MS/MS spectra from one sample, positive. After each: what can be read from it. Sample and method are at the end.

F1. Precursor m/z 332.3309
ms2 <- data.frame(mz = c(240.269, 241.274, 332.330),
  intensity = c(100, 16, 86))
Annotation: Benzyl-dimethyl-tetradecylammonium, CCCCCCCCCCCCCC[N+](C)(C)Cc1ccccc1 or a close isomer (C23H42N, [M]+). (p = 0.95). tR 6.6 min.
Candidates for C23H42N [M]+, with the chance of each: Benzyl-dimethyl-tetradecylammonium, CCCCCCCCCCCCCC[N+](C)(C)Cc1ccccc1 (0.95); none of these (0.05)
Peak formulas, by exact mass: 240.269: C16H34N+ loss of C7H8; 332.330: precursor

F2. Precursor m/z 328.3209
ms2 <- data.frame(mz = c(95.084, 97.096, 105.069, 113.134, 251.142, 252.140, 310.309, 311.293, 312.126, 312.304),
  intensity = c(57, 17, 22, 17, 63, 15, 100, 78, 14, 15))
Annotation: NAE 18:0, CCCCCCCCCCCCCCCCCC(=O)NCCO or a close isomer (C20H41NO2, [M+H]+). (p = 0.93). tR 7.5 min.
Candidates for C20H41NO2 [M+H]+, with the chance of each: NAE 18:0, CCCCCCCCCCCCCCCCCC(=O)NCCO (0.43); none of these (0.57)
Peak formulas, by exact mass: 105.069: C8H9+; 310.309: C20H40NO+ loss of H2O; 311.293: C20H39O2+ loss of NH3

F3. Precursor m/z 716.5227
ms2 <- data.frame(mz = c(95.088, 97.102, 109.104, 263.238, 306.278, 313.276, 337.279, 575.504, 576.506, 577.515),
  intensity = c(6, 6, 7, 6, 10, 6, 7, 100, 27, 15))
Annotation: [M+H]+ of PE 34:2, C39H74NO8P (rule-based lipid annotation). tR 7.8 min.
Peak formulas, by exact mass: 97.102: C7H13+; 263.238: C18H31O+; 306.278: C20H36NO+; 575.504: C37H67O4+

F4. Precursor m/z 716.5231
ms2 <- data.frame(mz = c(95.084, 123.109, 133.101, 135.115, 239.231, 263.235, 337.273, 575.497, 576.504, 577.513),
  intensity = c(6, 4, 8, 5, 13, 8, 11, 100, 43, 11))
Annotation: Lipid: PE 34:2 (C39H74NO8P, [M+H]+). tR 7.8 min.
Peak formulas, by exact mass: 133.101: C10H13+; 263.235: C18H31O+; 337.273: C21H37O3+

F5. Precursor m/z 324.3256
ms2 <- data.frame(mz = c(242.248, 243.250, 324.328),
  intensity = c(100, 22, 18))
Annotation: C21H42NO+; most likely C21H41NO as [M+H]+. No structure assigned. (p = 0.95). tR 8.0 min.
Candidates for C21H41NO [M+H]+, with the chance of each: CCCCCCCCCCCCCCC(=O)NC1CCCCC1 (in silico) (0.10); none of these (0.90)
Peak formulas, by exact mass: 242.248: C15H32NO+ loss of C6H10; 324.328: precursor

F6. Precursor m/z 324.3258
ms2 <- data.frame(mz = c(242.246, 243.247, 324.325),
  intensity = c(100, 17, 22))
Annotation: C21H42NO+; most likely C21H41NO as [M+H]+. No structure assigned. (p = 0.96). tR 8.0 min.
Candidates for C21H41NO [M+H]+, with the chance of each: CCCCCCCCCCCCCCC(=O)NC1CCCCC1 (in silico) (0.10); none of these (0.90)
Peak formulas, by exact mass: 242.246: C15H32NO+ loss of C6H10; 324.325: precursor

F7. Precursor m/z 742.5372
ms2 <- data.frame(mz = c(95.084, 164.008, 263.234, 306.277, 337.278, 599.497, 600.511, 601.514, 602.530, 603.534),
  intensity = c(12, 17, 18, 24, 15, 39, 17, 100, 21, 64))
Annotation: Lipid: PE 36:3 (C41H76NO8P, [M+H]+). tR 8.0 min.
Peak formulas, by exact mass: 306.277: C20H36NO+; 600.511: C35H71NO4P+; 602.530: C35H73NO4P+; 603.534: C39H71O4+

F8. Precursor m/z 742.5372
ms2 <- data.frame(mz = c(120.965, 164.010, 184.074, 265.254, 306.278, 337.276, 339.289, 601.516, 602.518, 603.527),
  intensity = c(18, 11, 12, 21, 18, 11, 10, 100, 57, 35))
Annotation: The ion is C41H77NO8P+. Likely class: Glycerophospholipids. (p = 0.99). tR 8.1 min.
Peak formulas, by exact mass: 164.010: C4H7NO4P+; 184.074: C5H15NO4P+; 265.254: C18H33O+; 306.278: C20H36NO+; 339.289: C21H39O3+; 601.516: C39H69O4+

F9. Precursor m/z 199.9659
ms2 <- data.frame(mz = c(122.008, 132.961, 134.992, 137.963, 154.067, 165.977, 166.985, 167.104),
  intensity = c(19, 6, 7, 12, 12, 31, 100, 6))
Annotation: C7H6NS3+; most likely C7H5NS3 as [M+H]+. No structure assigned. (p = 0.94). tR 8.1 min.
Candidates for C7H5NS3 [M+H]+, with the chance of each: 2-(disulfanyl)-1,3-benzothiazole, SSc1nc2ccccc2s1 (0.20); none of these (0.80)
Peak formulas, by exact mass: 165.977: C7H4NS2+ loss of H2S

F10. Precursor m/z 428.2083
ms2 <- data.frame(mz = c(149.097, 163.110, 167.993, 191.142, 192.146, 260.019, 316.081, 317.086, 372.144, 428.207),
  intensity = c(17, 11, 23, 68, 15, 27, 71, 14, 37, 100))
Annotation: C25H34NOS2+; most likely C25H33NOS2 as [M+H]+. No structure assigned. (p = 0.94). tR 8.6 min.
Peak formulas, by exact mass: 149.097: C10H13O+; 163.110: C11H15O+; 167.993: C7H6NS2+; 191.142: C13H19O+; 260.019: C13H10NOS2+; 316.081: C17H18NOS2+; 372.144: C21H26NOS2+ loss of C4H8; 428.207: precursor

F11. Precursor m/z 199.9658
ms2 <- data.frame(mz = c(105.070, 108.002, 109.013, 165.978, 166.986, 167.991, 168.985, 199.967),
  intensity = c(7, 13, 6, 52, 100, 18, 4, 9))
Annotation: C7H6NS3+; most likely C7H5NS3 as [M+H]+. No structure assigned. (p = 0.99). tR 8.7 min.
Candidates for C7H5NS3 [M+H]+, with the chance of each: 2-(disulfanyl)-1,3-benzothiazole, SSc1nc2ccccc2s1 (0.32); none of these (0.68)
Peak formulas, by exact mass: 165.978: C7H4NS2+ loss of H2S; 199.967: precursor

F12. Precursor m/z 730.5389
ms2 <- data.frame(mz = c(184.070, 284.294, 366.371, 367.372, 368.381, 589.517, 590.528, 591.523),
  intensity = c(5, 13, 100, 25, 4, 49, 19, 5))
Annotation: The ion is C40H77NO8P+. (p = 0.99). tR 8.9 min.
Peak formulas, by exact mass: 284.294: C18H38NO+; 366.371: C24H48NO+; 589.517: C38H69O4+; 590.528: C34H73NO4P+

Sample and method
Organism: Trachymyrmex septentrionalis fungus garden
Instrument: maXis
Study design: Fungus garden extracts from Trachymyrmex septentrionalis ant colonies were profiled by LC-MS/MS to test an ion identity networking workflow. The design is observational across colonies, with methanol blanks and a standard mix.
Preparation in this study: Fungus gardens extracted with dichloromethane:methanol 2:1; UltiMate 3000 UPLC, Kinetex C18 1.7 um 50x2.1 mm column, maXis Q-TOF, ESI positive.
This injection: method: reverse phase C18, ESI positive, maXis Q-TOF; extract: dichloromethane-methanol 2:1; latitude and longitude as deposited: 34.58 N, 78.45 W; material: fungus garden
Study: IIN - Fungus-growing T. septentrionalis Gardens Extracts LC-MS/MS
